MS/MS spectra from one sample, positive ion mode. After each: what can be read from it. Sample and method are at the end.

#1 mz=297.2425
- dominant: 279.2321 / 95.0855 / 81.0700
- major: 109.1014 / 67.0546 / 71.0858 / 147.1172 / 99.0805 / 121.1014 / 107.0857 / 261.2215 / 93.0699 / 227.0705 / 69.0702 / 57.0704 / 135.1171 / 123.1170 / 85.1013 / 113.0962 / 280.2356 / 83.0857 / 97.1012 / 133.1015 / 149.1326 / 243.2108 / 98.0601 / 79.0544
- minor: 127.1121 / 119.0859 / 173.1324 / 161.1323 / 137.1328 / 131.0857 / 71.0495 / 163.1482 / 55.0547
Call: Composition C18H33O3+; not identified further. Elutes at 4.8 min.
Annotated peaks: 279.2321: C18H31O2+ loss of H2O; 261.2215: C18H29O+ loss of 2 H2O; 243.2108: C18H27+ loss of 3 H2O; 163.1482: C12H19+ loss of C6H14O3; 161.1323: C12H17+ loss of C6H16O3; 149.1326: C11H17+ loss of C7H16O3; 147.1172: C11H15+ loss of C7H18O3; 137.1328: C10H17+ loss of C8H16O3; 135.1171: C10H15+ loss of C8H18O3; 133.1015: C10H13+ loss of C8H20O3; 131.0857: C10H11+ loss of C8H22O3; 127.1121: C8H15O+ loss of C10H18O2; 123.1170: C9H15+ loss of C9H18O3; 121.1014: C9H13+ loss of C9H20O3; 119.0859: C9H11+ loss of C9H22O3; 113.0962: C7H13O+ loss of C11H20O2; 109.1014: C8H13+ loss of C10H20O3; 107.0857: C8H11+ loss of C10H22O3; 99.0805: C6H11O+ loss of C12H22O2; 97.1012: C7H13+; 95.0855: C7H11+; 93.0699: C7H9+; 85.1013: C6H13+; 83.0857: C6H11+; 81.0700: C6H9+; 79.0544: C6H7+; 71.0858: C5H11+; 71.0495: C4H7O+; 69.0702: C5H9+; 67.0546: C5H7+; 57.0704: C4H9+; 55.0547: C4H7+

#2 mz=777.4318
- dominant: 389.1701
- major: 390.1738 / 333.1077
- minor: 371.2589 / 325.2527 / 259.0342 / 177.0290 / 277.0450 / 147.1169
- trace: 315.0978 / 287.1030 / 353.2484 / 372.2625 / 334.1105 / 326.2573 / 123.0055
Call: Not annotated. Elutes at 4.8 min.

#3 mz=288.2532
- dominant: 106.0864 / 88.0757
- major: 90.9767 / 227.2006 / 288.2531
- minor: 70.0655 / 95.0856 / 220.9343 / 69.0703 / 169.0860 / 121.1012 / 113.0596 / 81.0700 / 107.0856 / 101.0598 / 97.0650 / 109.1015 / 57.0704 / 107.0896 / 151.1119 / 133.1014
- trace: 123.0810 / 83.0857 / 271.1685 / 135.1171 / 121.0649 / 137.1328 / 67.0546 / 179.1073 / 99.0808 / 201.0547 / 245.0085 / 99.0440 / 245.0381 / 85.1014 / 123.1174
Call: Lauryl diethanolamide, CCCCCCCCCCCC(=O)N(CCO)CCO or a close isomer (C16H33NO3, [M+H]+). Likely class: Fatty Acyls. Elutes at 4.8 min.
Chance of each structure for C16H33NO3 [M+H]+: Lauryl diethanolamide, CCCCCCCCCCCC(=O)N(CCO)CCO (0.90); something else (0.10)
Annotated peaks: 288.2531: precursor; 227.2006: C14H27O2+ loss of C2H7NO; 151.1119: C10H15O+ loss of C6H19NO2; 133.1014: C10H13+ loss of C6H21NO3; 121.1012: C9H13+ loss of C7H21NO3; 113.0596: C6H9O2+ loss of C10H25NO; 109.1015: C8H13+ loss of C8H21NO3; 107.0856: C8H11+ loss of C8H23NO3; 106.0864: C4H12NO2+ loss of C12H22O; 101.0598: C5H9O2+ loss of C11H25NO; 97.0650: C6H9O+ loss of C10H25NO2; 95.0856: C7H11+ loss of C9H23NO3; 88.0757: C4H10NO+; 81.0700: C6H9+; 70.0655: C4H8N+; 69.0703: C5H9+; 57.0704: C4H9+
